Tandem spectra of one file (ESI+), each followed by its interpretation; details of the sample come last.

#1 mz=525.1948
strong (>30%): 107.0492 [C7H7O+] 285.0944 [C11H18NaO7+] 525.1952 [precursor]
medium (5-30%): 157.0474 [C5H10NaO4+] 409.1454 [C18H26NaO9+] 419.1543
weak (<5%): 92.0199 97.0289 [C5H5O2+] 130.1393 134.9475 145.0490 [C6H9O4+] 221.9410 234.2155 303.1050 [C11H20NaO8+]
-> C23H34NaO12+; most likely C23H34O12 as [M+Na]+. No structure assigned. Elutes at 2.4 min.

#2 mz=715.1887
strong (>30%): 121.0285 [C7H5O2+] 283.0594 [C16H11O5+] 313.0706 [C17H13O6+] 337.0710 [C19H13O6+]
medium (5-30%): 139.0387 [C7H7O3+] 265.0719 [C13H13O6+] 271.0604 [C15H11O5+] 295.0605 [C17H11O5+] 309.0760 [C18H13O5+] 323.0909 [C19H15O5+] 349.0713 [C20H13O6+] 367.0815 [C20H15O7+] 379.0826 [C21H15O7+] 397.0918 [C21H17O8+] 415.1018 [C21H19O9+] 433.1145 [C21H21O10+]
weak (<5%): 81.0339 97.0283 109.0285 283.0867 361.0725
-> C34H35O17+; most likely C34H34O17 as [M+H]+. No structure assigned. Likely class: Flavonoids. Elutes at 2.5 min.
Possible structures for C34H34O17 [M+H]+ (probability): O=C(OCC1OC(OC2C(c3c(O)cc4oc(-c5ccc(O)cc5)cc(=O)c4c3O)OC(CO)C(O)C2O)C(O)C(O)C1O)c1ccc(O)cc1 (in silico) 0.15 | O=C(OCC1OC(Oc2cc3oc(-c4ccc(O)cc4)cc(=O)c3c(O)c2C2OC(CO)C(O)C(O)C2O)C(O)C(O)C1O)c1ccc(O)cc1 (in silico) 0.06 | not listed 0.79

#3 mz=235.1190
strong (>30%): 135.0553 [C7H7N2O+]
medium (5-30%): 107.0604 [C6H7N2+] 203.0927 [C10H11N4O+]
weak (<5%): 80.0497 167.0820
-> Composition C11H15N4O2+; not identified further. Elutes at 2.3 min.

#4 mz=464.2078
strong (>30%): 76.0218 [C2H6NS+] 139.1118 [C9H15O+] 162.0221 [C5H8NO3S+] 179.0486 233.0595 308.0913 [C10H18N3O6S+]
medium (5-30%): 83.0493 [C5H7O+] 84.0443 [C4H6NO+] 116.0163 [C4H6NOS+] 130.0499 [C5H8NO3+] 144.0114 [C5H6NO2S+]
weak (<5%): 93.0700 142.0320 155.0590 177.0334 196.1160 215.0488 320.6686 337.7780
-> C19H34N3O8S+; most likely C19H33N3O8S as [M+H]+. No structure assigned. Likely class: Carboxylic acids and derivatives. Elutes at 2.4 min.
Possible structures for C19H33N3O8S [M+H]+ (probability): GSHNA, CCCCCC1OC(O)CC1SCC(NC(=O)CCC(N)C(=O)O)C(=O)NCC(=O)O 0.43 | 4-hydroxynonenal glutathione, CCCCCC(O)C(CC=O)SCC(NC(=O)CCC(N)C(=O)O)C(=O)NCC(=O)O 0.22 | CCCCCC(O)CC=C(O)NC(CCC(=O)NC(CS)C(=O)NCC(=O)O)C(=O)O 0.03 | not listed 0.32

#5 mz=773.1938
strong (>30%): 163.0391 [C9H7O3+] 329.0657 [C17H13O7+]
medium (5-30%): 299.0548 [C16H11O6+] 353.0667 [C19H13O7+] 383.0773 [C20H15O8+] 431.0984 [C21H19O10+] 449.1092 [C21H21O11+]
weak (<5%): 81.0338 135.0439 145.0284 287.0545 307.0813 311.0531 325.0660 339.0878 365.0666 377.0660 395.0756 413.0872
-> C36H37O19+; most likely C36H36O19 as [M+H]+. No structure assigned. Likely class: Flavonoids. Elutes at 2.3 min.
Possible structures for C36H36O19 [M+H]+ (probability): O=C(C=Cc1ccc(O)c(O)c1)OCC1OC(OC2C(c3c(O)cc4oc(-c5ccc(O)c(O)c5)cc(=O)c4c3O)OC(CO)C(O)C2O)C(O)C(O)C1O (in silico) 0.14 | O=C(C=Cc1ccc(O)c(O)c1)OCC1OC(Oc2cc3oc(-c4ccc(O)c(O)c4)cc(=O)c3c(O)c2C2OC(CO)C(O)C(O)C2O)C(O)C(O)C1O (in silico) 0.06 | not listed 0.80

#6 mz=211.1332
strong (>30%): 91.0543 [C7H7+] 105.0699 [C8H9+] 119.0857 [C9H11+] 147.1169 [C11H15+]
medium (5-30%): 79.0544 [C6H7+] 81.0701 [C6H9+] 83.0856 [C6H11+] 93.0699 [C7H9+] 95.0494 [C6H7O+] 97.0649 [C6H9O+] 99.0441 [C5H7O2+] 107.0854 [C8H11+] 113.0599 [C6H9O2+] 123.0437 [C7H7O2+] 131.0853 [C10H11+] 133.1012 [C10H13+] 135.0554 157.1015 [C12H13+] 165.1276 [C11H17O+] 175.1119 [C12H15O+] 193.1222 [C12H17O2+] 211.1332 [precursor]
-> Composition C12H19O3+; not identified further. Elutes at 1.9 min.

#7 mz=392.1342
strong (>30%): 107.0492 [C7H7O+] 124.0391 [C6H6NO2+] 268.0819 [C12H14NO6+]
medium (5-30%): 149.0236 [C8H5O3+]
weak (<5%): 81.0335 137.0606 147.9288 221.8307 250.0711 [C12H12NO5+] 374.1258 385.1298
-> C19H22NO8+; most likely C19H21NO8 as [M+H]+. No structure assigned. Likely class: Organooxygen compounds. Elutes at 2.0 min.
Possible structures for C19H21NO8 [M+H]+ (probability): O=C(OCC1OC(Oc2ccccc2CO)C(O)C(O)C1O)c1cccnc1 (in silico) 0.18 | not listed 0.82

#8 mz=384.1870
strong (>30%): 85.0286 [C4H5O2+] 97.0286 [C5H5O2+] 105.0182 [C3H5O4+] 109.0287 [C6H5O2+] 127.0390 [C6H7O3+] 145.0501 [C6H9O4+] 169.0648 [C12H9O+]
medium (5-30%): 81.0337 [C5H5O+] 87.0078 [C3H3O3+] 99.0440 [C5H7O2+] 159.0288 [C6H7O5+] 231.0509
weak (<5%): 129.0182 [C5H5O4+] 257.0768 296.1320
-> C15H30NO10+; most likely C15H26O10 as [M+NH4]+. No structure assigned. Likely class: Organooxygen compounds. Elutes at 2.4 min.
Possible structures for C15H26O10 [M+NH4]+ (probability): CCCCOCCOC1OC(COC(=O)CC(=O)O)C(O)C(O)C1O (in silico) 0.19 | not listed 0.81

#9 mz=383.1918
strong (>30%): 85.0286 [C4H5O2+] 97.0285 [C5H5O2+] 127.0389 [C6H7O3+] 145.0497 [C6H9O4+]
medium (5-30%): 109.0287 [C6H5O2+] 115.0391 [C5H7O3+] 133.0495 [C5H9O4+] 163.0603 [C6H11O5+]
weak (<5%): 81.0338 91.0392 99.0439 103.0394 241.0710
-> C16H31O10+; most likely C16H30O10 as [M+H]+. No structure assigned. Elutes at 2.0 min.

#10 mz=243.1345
strong (>30%): 84.0446 [C4H6NO+] 86.0966 [C5H12N+] 132.1020 [C6H14NO2+] 197.1285 [C10H17N2O2+]
medium (5-30%): 129.0657 [C5H9N2O2+] 141.0659 [C6H9N2O2+] 243.1342 [precursor]
-> C11H19N2O4+; most likely C11H18N2O4 as [M+H]+. No structure assigned. Likely class: Carboxylic acids and derivatives. Elutes at 1.9 min.
Possible structures for C11H18N2O4 [M+H]+ (probability): 3-(5-butan-2-yl-3,6-dioxopiperazin-2-yl)propanoic acid, CCC(C)C1NC(=O)C(CCC(=O)O)NC1=O 0.05 | PyroglutamylIsoleucine, CCC(C)C(NC(=O)C1CCC(=O)N1)C(=O)O 0.05 | Pyroglutamylleucine, CC(C)CC(NC(=O)C1CCC(=O)N1)C(=O)O 0.05 | not listed 0.85

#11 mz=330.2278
strong (>30%): 116.1071 [C6H14NO+] 330.2276 [precursor]
medium (5-30%): 81.0700 [C6H9+] 123.1170 [C9H15+]
weak (<5%): 76.0760 [C3H10NO+] 84.0811 115.0393
-> C17H32NO5+; most likely C17H31NO5 as [M+H]+. No structure assigned. Likely class: Fatty Acyls. Elutes at 2.2 min.
Possible structures for C17H31NO5 [M+H]+ (probability): COCCN1C(C)(C)CC(OC(=O)CCCC(=O)O)CC1(C)C (in silico) 0.09 | COCCN1C(C)(C)CC(OC(=O)CCC(=O)OC)CC1(C)C (in silico) 0.06 | not listed 0.85

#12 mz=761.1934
strong (>30%): 151.0392 [C8H7O3+] 299.0552 [C16H11O6+] 329.0657 [C17H13O7+] 353.0671 [C19H13O7+]
medium (5-30%): 169.0498 [C8H9O4+] 295.0821 [C14H15O7+] 339.0871 [C19H15O6+] 383.0764 [C20H15O8+] 395.0765 [C21H15O8+] 413.0876 [C21H17O9+] 431.0977 [C21H19O10+] 449.1078 [C21H21O11+]
weak (<5%): 84.9055 112.1034 154.0148 287.0563 311.0551 325.0721 517.9623
-> C35H37O19+; most likely C35H36O19 as [M+H]+. No structure assigned. Likely class: Flavonoids. Elutes at 2.3 min.
Possible structures for C35H36O19 [M+H]+ (probability): COc1cc(C(=O)OCC2OC(OC3C(c4c(O)cc5oc(-c6ccc(O)c(O)c6)cc(=O)c5c4O)OC(CO)C(O)C3O)C(O)C(O)C2O)ccc1O (in silico) 0.16 | COc1cc(C(=O)OCC2OC(Oc3cc4oc(-c5ccc(O)c(O)c5)cc(=O)c4c(O)c3C3OC(CO)C(O)C(O)C3O)C(O)C(O)C2O)ccc1O (in silico) 0.06 | not listed 0.78

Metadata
Species: Cucumis melo
Instrument: Q Exactive
Preparation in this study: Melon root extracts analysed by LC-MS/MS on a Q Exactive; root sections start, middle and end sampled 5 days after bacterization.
Sample metadata: time: 5 days; material: root, start section; treatment: Pseudomonas 1606 plus Bacillus FZB42
Data set: bacterized roots
